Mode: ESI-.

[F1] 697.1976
387.1653; 3%
295.0455; 23% [C13H11O8-]
251.0557; 51% [C12H11O6-]
135.0448; 5% [C8H7O2-]
129.0192; 6% [C5H5O4-]
121.0294; 23% [C7H5O2-]
85.0294; 100% [C4H5O2-]
75.0086; 4%
72.9930; 12% [C2HO3-]
71.0137; 11% [C3H3O2-]
59.0138; 4%
57.0344; 10% [C3H5O-]
Assignment: Ion formula probably C31H37O18-. Energy setting: 27.5.

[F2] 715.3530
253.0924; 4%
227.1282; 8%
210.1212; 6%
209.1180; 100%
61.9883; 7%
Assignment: Formula C38H46F2N8O4 ([M-H]-), rings plus double bonds: 19. No structure assigned. Energy setting: 27.5.

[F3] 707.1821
707.1818; 58% [precursor]
463.1085; 3%
323.0550; 4%
297.0765; 4%
243.0657; 13%
242.0581; 7%
192.0592; 4%
191.0558; 100% [C7H11O6-]
173.0452; 13% [C7H9O5-]
137.0243; 5%
127.0400; 3% [C6H7O3-]
111.0449; 4% [C6H7O2-]
109.0293; 3% [C6H5O2-]
93.0345; 19% [C6H5O-]
87.0086; 6% [C3H3O3-]
85.0294; 12% [C4H5O2-]
71.0138; 3%
Assignment: Level 3: C16H18O9 | [2M-H]- | Chlorogenic Acid or isomer | O=C(C=Cc1ccc(O)c(O)c1)OC1CC(O)(C(=O)O)CC(O)C1O. Class: Organic oxygen compounds / Organooxygen compounds. Energy setting: 27.5.

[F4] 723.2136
723.2125; 46% [precursor]
543.1495; 25% [C27H27O12-]
531.1505; 12% [C26H27O12-]
369.0966; 8%
367.1031; 9% [C17H19O9-]
365.1959; 23%
351.0707; 21%
191.0559; 100% [C7H11O6-]
179.0347; 10% [C9H7O4-]
177.0188; 9% [C9H5O4-]
173.0453; 23% [C7H9O5-]
161.0244; 7% [C9H5O3-]
160.0164; 18%
135.0452; 16% [C8H7O2-]
133.0294; 17% [C8H5O2-]
132.0216; 8%
111.0451; 8% [C6H7O2-]
96.9600; 13%
93.0345; 50% [C6H5O-]
87.0087; 9% [C3H3O3-]
85.0295; 13% [C4H5O2-]
59.0138; 8% [C2H3O2-]
Assignment: C33H39O18-; most likely C33H40O18 as [M-H]-. No structure assigned. Energy setting: 27.5.

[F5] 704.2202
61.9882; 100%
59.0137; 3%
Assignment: Not annotated. Energy setting: 27.5.

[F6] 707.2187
388.1695; 11%
387.1656; 100% [C18H27O9-]
319.0455; 6% [C15H11O8-]
301.0353; 5% [C15H9O7-]
207.1025; 7% [C12H15O3-]
193.0139; 42% [C9H5O5-]
191.0348; 6% [C10H7O4-]
178.9984; 6%
175.0034; 9%
165.0191; 4% [C8H5O4-]
163.1127; 4%
153.0191; 5% [C7H5O4-]
151.0036; 7%
137.0246; 4%
125.0244; 18% [C6H5O3-]
101.0244; 7% [C4H5O3-]
89.0244; 8% [C3H5O3-]
71.0138; 8% [C3H3O2-]
59.0138; 35% [C2H3O2-]
Assignment: Ion formula probably C33H39O17-. Energy setting: 27.5.

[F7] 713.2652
388.1690; 11%
387.1656; 100% [C18H27O9-]
207.1024; 8% [C12H15O3-]
163.1127; 5% [C11H15O-]
119.0350; 3%
113.0244; 4%
101.0244; 7% [C4H5O3-]
89.0244; 9% [C3H5O3-]
71.0138; 8% [C3H3O2-]
59.0138; 37% [C2H3O2-]
Assignment: Composition C33H45O17-; not identified further. Energy setting: 27.5.

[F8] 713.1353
462.0764; 6%
461.0721; 49% [C21H17O12-]
286.0439; 9%
285.0402; 100% [C15H9O6-]
165.0556; 5% [C9H9O3-]
147.0452; 7% [C9H7O2-]
133.0294; 5% [C8H5O2-]
59.0137; 5% [C2H3O2-]
Assignment: C33H29O18-; most likely C33H30O18 as [M-H]-. No structure assigned. Class: Flavonoids. Energy setting: 27.5.

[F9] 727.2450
727.2443; 100% [precursor]
547.1808; 9% [C27H31O12-]
503.1917; 5% [C26H31O10-]
315.0719; 16% [C13H15O9-]
187.1126; 3% [C13H15O-]
187.0967; 3%
161.1331; 2% [C12H17-]
153.0193; 22% [C7H5O4-]
152.0114; 53% [C7H4O4-•]
145.0868; 6% [C7H13O3-]
121.0294; 2%
113.0241; 3% [C5H5O3-]
109.0295; 27% [C6H5O2-]
108.0216; 40% [C6H4O2-•]
101.0244; 6% [C4H5O3-]
98.9557; 2%
96.9600; 6%
95.0139; 3% [C5H3O2-]
89.0244; 6% [C3H5O3-]
85.0294; 5% [C4H5O2-]
71.0138; 11% [C3H3O2-]
59.0137; 20% [C2H3O2-]
Assignment: C33H43O18-; most likely C33H44O18 as [M-H]-. No structure assigned. Energy setting: 27.5.

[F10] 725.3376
725.3376; 100% [precursor]
682.3507; 9%
681.3477; 44% [C35H53O13-]
663.3386; 4% [C35H51O12-]
635.3422; 2% [C34H51O11-]
619.3469; 5%
457.2943; 2%
439.2853; 2% [C28H39O4-]
285.0403; 2% [C15H9O6-]
145.0287; 2%
113.0244; 5% [C5H5O3-]
101.0244; 8% [C4H5O3-]
96.9599; 2%
95.0137; 2%
89.0243; 4% [C3H5O3-]
85.0294; 7% [C4H5O2-]
83.0138; 3% [C4H3O2-]
75.0087; 3% [C2H3O3-]
73.0293; 4% [C3H5O2-]
72.9930; 7% [C2HO3-]
71.0137; 15% [C3H3O2-]
59.0137; 14% [C2H3O2-]
Assignment: C36H53O15-; most likely C36H54O15 as [M-H]-. No structure assigned. Energy setting: 27.5.

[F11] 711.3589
711.3587; 100% [precursor]
694.3551; 1% [C36H54O13-•]
693.3454; 4%
667.3714; 1% [C35H55O12-]
665.3438; 1%
650.3604; 1%
649.3589; 3% [C35H53O11-]
631.3495; 1% [C35H51O10-]
603.3544; 1% [C34H51O9-]
113.0244; 2% [C5H5O3-]
101.0243; 5% [C4H5O3-]
99.0085; 1% [C4H3O3-]
95.0138; 1% [C5H3O2-]
85.0294; 4% [C4H5O2-]
83.0137; 2% [C4H3O2-]
75.0086; 1% [C2H3O3-]
73.0294; 3% [C3H5O2-]
72.9930; 6% [C2HO3-]
71.0138; 6% [C3H3O2-]
59.0137; 5% [C2H3O2-]
57.0342; 1% [C3H5O-]
55.0186; 1% [C3H3O-]
Assignment: C36H55O14-; most likely C36H56O14 as [M-H]-. No structure assigned. Energy setting: 27.5.

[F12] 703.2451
703.2440; 100% [precursor]
524.1848; 2%
523.1810; 18% [C25H31O12-]
479.1909; 7% [C24H31O10-]
225.1129; 3% [C12H17O4-]
181.1229; 5% [C11H17O2-]
153.0192; 22% [C7H5O4-]
152.0113; 54% [C7H4O4-•]
151.0397; 2%
113.0244; 3% [C5H5O3-]
109.0296; 24% [C6H5O2-]
108.0216; 50% [C6H4O2-•]
101.0244; 5% [C4H5O3-]
96.9599; 3%
95.0137; 2%
89.0243; 8% [C3H5O3-]
85.0293; 5% [C4H5O2-]
71.0138; 12% [C3H3O2-]
59.0137; 21% [C2H3O2-]
Assignment: C31H43O18-; most likely C31H44O18 as [M-H]-. No structure assigned. Energy setting: 27.5.

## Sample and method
Source given for the study: Salix chienii
Mass spectrometer: Q Exactive
Title: Reference metabolome of Salix chienii, several tissues, redundant spectra removed
